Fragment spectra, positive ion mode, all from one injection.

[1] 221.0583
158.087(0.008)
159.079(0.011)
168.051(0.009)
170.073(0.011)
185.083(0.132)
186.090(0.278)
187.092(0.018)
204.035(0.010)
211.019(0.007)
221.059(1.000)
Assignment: Likely formula C10H9ClN4 ([M+H]+, ion C10H10ClN4+). Confidence 0.95. Eluted at 93 s.
Candidates for C10H9ClN4 [M+H]+, with the chance of each: 4-N-(6-chloropyridazin-3-yl)benzene-1,4-diamine, Nc1ccc(Nc2ccc(Cl)nn2)cc1 (0.29); 4-N-(5-chloropyrimidin-2-yl)benzene-1,4-diamine, Nc1ccc(Nc2ncc(Cl)cn2)cc1 (0.04); Nc1ccc(Nc2nccc(Cl)n2)cc1 (in silico) (0.03); something else (0.64)

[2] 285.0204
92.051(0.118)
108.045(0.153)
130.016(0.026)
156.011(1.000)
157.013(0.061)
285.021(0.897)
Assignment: Fragments: 156.011 C6H6NO2S+, 108.045 C6H6NO+, 92.051 C6H6N+. Neutral formula C10H9ClN4O2S ([M+H]+); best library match Sulfachloropyridazine, SMILES S(=O)(=O)(Nc1ccc(Cl)nn1)c1ccc(N)cc1. The spectrum does not separate it from Sulfaclozine (Nc1ccc(S(=O)(=O)Nc2cncc(Cl)n2)cc1). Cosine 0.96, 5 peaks. Eluted at 144 s.

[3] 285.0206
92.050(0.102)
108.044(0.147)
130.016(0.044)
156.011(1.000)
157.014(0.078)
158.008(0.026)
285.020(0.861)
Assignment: Peaks explained: 156.011 C6H6NO2S+, 130.016 C4H5ClN3+, 108.044 C6H6NO+, 92.050 C6H6N+. C10H9ClN4O2S, seen as [M+H]+; assigned to Sulfachloropyridazine, Nc1ccc(S(=O)(=O)Nc2ccc(Cl)nn2)cc1. Confidence 0.91. Eluted at 145 s.
Candidates for C10H9ClN4O2S [M+H]+, with the chance of each: Sulfachloropyridazine, Nc1ccc(S(=O)(=O)Nc2ccc(Cl)nn2)cc1 (0.91); Sulfaclozine, Nc1ccc(S(=O)(=O)Nc2cncc(Cl)n2)cc1 (0.04); something else (0.05)

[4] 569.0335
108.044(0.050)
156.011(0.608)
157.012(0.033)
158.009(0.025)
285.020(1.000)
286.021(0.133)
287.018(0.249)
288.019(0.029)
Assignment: Composition C20H19Cl2N8O4S2+; not identified further. Likely class: Benzene and substituted derivatives. Confidence 0.99. Eluted at 145 s.

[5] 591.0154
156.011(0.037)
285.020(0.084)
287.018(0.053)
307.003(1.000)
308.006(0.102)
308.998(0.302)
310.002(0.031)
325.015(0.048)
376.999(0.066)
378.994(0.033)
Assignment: Composition C20H18Cl2N8NaO4S2+; not identified further. Confidence 0.97. Eluted at 146 s.

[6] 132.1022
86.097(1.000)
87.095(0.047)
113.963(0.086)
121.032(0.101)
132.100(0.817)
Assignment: Likely formula C6H13NO2 ([M+H]+, ion C6H14NO2+). Confidence 0.99. Eluted at 494 s.
Candidates for C6H13NO2 [M+H]+, with the chance of each: Leucine, CC(C)CC(N)C(=O)O (0.32); Isoleucine, CCC(C)C(N)C(=O)O (0.06); something else (0.62)

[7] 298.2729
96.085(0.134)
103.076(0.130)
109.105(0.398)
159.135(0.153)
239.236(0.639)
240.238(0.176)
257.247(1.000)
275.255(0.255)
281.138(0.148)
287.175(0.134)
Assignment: Main product ions: 257.247 C16H33O2+, 239.236 C16H31O+, 103.076 C5H11O2+. Composition C18H36NO2+; not identified further. Confidence 0.95. Eluted at 601 s.

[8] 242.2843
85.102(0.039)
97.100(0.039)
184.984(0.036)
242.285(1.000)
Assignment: Peaks explained: 97.100 C7H13+, 85.102 C6H13+. Composition C16H36N+; not identified further. Confidence 1.00. Eluted at 605 s.

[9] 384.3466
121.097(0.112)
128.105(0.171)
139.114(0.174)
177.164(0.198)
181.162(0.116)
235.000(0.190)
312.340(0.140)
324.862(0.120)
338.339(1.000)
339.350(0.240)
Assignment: Peaks explained: 338.339 C22H44NO+, 177.164 C13H21+. Composition C23H46NO3+; not identified further. Confidence 0.97. Eluted at 614 s.

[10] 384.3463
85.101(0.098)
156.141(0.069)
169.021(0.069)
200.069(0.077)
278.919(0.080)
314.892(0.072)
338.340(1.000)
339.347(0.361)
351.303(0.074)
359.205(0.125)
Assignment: Fragment formulas: 338.340 C22H44NO+, 85.101 C6H13+. Composition C23H46NO3+; not identified further. Confidence 0.98. Eluted at 614 s.

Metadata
Mass spectrometer: maXis
Run type: blank
Data set: CalTech murine model autism study
Tags: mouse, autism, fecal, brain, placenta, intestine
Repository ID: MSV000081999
